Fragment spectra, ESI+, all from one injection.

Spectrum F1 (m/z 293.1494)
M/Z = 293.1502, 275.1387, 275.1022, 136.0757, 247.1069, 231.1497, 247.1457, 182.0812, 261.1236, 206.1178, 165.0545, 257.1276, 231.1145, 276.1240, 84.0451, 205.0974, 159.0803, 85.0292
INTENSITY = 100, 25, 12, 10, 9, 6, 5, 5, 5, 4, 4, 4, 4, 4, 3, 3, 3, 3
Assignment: Ion formula C15H21N2O4+; adduct and structure open. Eluted at 165 s.
Peak formulas, by exact mass: 84.0451 C4H6NO+; 85.0292 C4H5O2+; 136.0757 C8H10NO+ loss of C7H11NO3; 159.0803 C11H11O+ loss of C4H10N2O3; 165.0545 C9H9O3+ loss of C6H12N2O; 182.0812 C9H12NO3+ loss of C6H9NO; 205.0974 C11H13N2O2+ loss of C4H8O2; 206.1178 C12H16NO2+ loss of C3H5NO2; 231.1497 C14H19N2O+ loss of CH2O3; 247.1457 C14H19N2O2+ loss of CH2O2; 261.1236 C14H17N2O3+ loss of CH4O; 275.1387 C15H19N2O3+ loss of H2O; 276.1240 C15H18NO4+ loss of NH3; 293.1502 C15H21N2O4+ (precursor)

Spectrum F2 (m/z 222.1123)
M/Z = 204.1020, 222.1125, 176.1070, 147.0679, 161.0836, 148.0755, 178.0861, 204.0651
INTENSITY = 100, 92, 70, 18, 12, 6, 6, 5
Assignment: C12H16NO3+; most likely C12H15NO3 as [M+H]+. No structure assigned. Eluted at 152 s.
Peak formulas, by exact mass: 147.0679 C9H9NO+•; 148.0755 C9H10NO+ loss of C3H6O2; 161.0836 C10H11NO+•; 176.1070 C11H14NO+ loss of CH2O2; 178.0861 C10H12NO2+ loss of C2H4O; 204.1020 C12H14NO2+ loss of H2O; 222.1125 C12H16NO3+ (precursor)

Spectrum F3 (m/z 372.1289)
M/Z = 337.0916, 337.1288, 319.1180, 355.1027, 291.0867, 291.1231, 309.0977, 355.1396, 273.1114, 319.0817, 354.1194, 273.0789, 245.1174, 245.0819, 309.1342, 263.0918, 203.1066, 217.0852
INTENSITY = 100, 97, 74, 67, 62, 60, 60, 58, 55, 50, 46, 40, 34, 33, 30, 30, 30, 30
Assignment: Ion formula C16H22NO9+; adduct and structure open. Eluted at 169 s.
Peak formulas, by exact mass: 203.1066 C13H15O2+ loss of C3H7NO7; 245.0819 C14H13O4+ loss of C2H9NO5; 245.1174 C15H17O3+ loss of CH5NO6; 263.0918 C14H15O5+ loss of C2H7NO4; 291.0867 C15H15O6+ loss of CH7NO3; 309.0977 C15H17O7+ loss of CH5NO2; 319.0817 C16H15O7+ loss of 2 H2O + NH3; 337.0916 C16H17O8+ loss of H2O + NH3; 354.1194 C16H20NO8+ loss of H2O; 355.1027 C16H19O9+ loss of NH3

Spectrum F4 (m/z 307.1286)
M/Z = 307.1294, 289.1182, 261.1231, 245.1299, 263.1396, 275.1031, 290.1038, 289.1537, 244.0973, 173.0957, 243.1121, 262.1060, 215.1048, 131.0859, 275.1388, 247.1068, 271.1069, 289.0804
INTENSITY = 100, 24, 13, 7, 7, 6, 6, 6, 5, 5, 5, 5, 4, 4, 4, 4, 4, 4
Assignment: Ion formula C15H19N2O5+; adduct and structure open. Eluted at 170 s.
Peak formulas, by exact mass: 131.0859 C10H11+ loss of C5H8N2O5; 244.0973 C14H14NO3+ loss of CH5NO2; 245.1299 C14H17N2O2+ loss of CH2O3; 261.1231 C14H17N2O3+ loss of CH2O2; 263.1396 C14H19N2O3+ loss of CO2; 275.1031 C14H15N2O4+ loss of CH4O; 289.1182 C15H17N2O4+ loss of H2O; 290.1038 C15H16NO5+ loss of NH3; 307.1294 C15H19N2O5+ (precursor)

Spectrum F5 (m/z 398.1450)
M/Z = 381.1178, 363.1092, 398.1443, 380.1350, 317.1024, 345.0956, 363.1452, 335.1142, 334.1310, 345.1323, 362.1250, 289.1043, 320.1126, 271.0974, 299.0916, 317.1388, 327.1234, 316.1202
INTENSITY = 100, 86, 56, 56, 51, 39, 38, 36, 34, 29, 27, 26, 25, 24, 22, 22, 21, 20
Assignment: Ion formula C18H24NO9+; adduct and structure open. Eluted at 166 s.
Peak formulas, by exact mass: 271.0974 C16H15O4+ loss of C2H9NO5; 299.0916 C17H15O5+ loss of CH9NO4; 317.1024 C17H17O6+ loss of CH7NO3; 320.1126 C16H18NO6+ loss of C2H6O3; 335.1142 C17H19O7+ loss of CH5NO2; 362.1250 C18H20NO7+ loss of 2 H2O; 363.1092 C18H19O8+ loss of H2O + NH3; 380.1350 C18H22NO8+ loss of H2O; 381.1178 C18H21O9+ loss of NH3; 398.1443 C18H24NO9+ (precursor)

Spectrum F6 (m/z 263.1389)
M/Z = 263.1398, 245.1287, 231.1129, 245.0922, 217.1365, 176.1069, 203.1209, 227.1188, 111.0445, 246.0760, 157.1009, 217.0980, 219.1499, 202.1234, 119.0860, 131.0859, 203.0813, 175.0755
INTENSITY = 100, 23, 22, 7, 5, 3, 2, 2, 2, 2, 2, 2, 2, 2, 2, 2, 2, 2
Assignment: Ion formula C14H19N2O3+; adduct and structure open. Eluted at 164 s.
Peak formulas, by exact mass: 111.0445 C6H7O2+ loss of C8H12N2O; 119.0860 C9H11+ loss of C5H8N2O3; 131.0859 C10H11+ loss of C4H8N2O3; 175.0755 C11H11O2+ loss of C3H8N2O; 176.1069 C11H14NO+ loss of C3H5NO2; 202.1234 C13H16NO+ loss of CH3NO2; 203.0813 C11H11N2O2+ loss of C3H8O; 217.0980 C12H13N2O2+ loss of C2H6O; 219.1499 C13H19N2O+ loss of CO2; 227.1188 C14H15N2O+ loss of 2 H2O; 231.1129 C13H15N2O2+ loss of CH4O; 245.1287 C14H17N2O2+ loss of H2O; 263.1398 C14H19N2O3+ (precursor)

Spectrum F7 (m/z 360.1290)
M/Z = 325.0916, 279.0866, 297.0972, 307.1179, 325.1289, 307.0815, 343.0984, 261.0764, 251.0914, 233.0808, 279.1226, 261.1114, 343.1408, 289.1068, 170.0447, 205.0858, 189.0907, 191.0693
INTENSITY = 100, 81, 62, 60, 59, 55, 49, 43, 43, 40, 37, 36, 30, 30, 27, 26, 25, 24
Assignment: Ion formula C15H22NO9+; adduct and structure open. Eluted at 153 s.
Peak formulas, by exact mass: 170.0447 C7H8NO4+ loss of C8H14O5; 189.0907 C12H13O2+ loss of C3H9NO7; 205.0858 C12H13O3+ loss of C3H9NO6; 233.0808 C13H13O4+ loss of C2H9NO5; 251.0914 C13H15O5+ loss of C2H7NO4; 261.0764 C14H13O5+ loss of CH9NO4; 279.0866 C14H15O6+ loss of CH7NO3; 297.0972 C14H17O7+ loss of CH5NO2; 307.0815 C15H15O7+ loss of 2 H2O + NH3; 325.0916 C15H17O8+ loss of H2O + NH3

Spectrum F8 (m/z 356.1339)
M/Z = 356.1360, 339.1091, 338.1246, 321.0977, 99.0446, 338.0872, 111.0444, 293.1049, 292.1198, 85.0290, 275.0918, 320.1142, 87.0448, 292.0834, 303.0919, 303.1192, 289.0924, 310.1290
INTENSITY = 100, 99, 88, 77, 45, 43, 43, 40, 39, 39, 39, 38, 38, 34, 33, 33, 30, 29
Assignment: Tentative composition C16H22NO8+. Eluted at 151 s.
Peak formulas, by exact mass: 85.0290 C4H5O2+; 87.0448 C4H7O2+; 99.0446 C5H7O2+; 111.0444 C6H7O2+; 275.0918 C15H15O5+ loss of CH7NO3; 289.0924 C12H17O8+ loss of C4H5N; 292.0834 C14H14NO6+ loss of C2H8O2; 292.1198 C15H18NO5+ loss of CH2O2 + H2O; 310.1290 C15H20NO6+ loss of CH2O2; 320.1142 C16H18NO6+ loss of 2 H2O; 321.0977 C16H17O7+ loss of H2O + NH3; 338.1246 C16H20NO7+ loss of H2O; 339.1091 C16H19O8+ loss of NH3; 356.1360 C16H22NO8+ (precursor)

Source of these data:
Source given for the study: environmental samples
Instrument: Q Exactive
Preparation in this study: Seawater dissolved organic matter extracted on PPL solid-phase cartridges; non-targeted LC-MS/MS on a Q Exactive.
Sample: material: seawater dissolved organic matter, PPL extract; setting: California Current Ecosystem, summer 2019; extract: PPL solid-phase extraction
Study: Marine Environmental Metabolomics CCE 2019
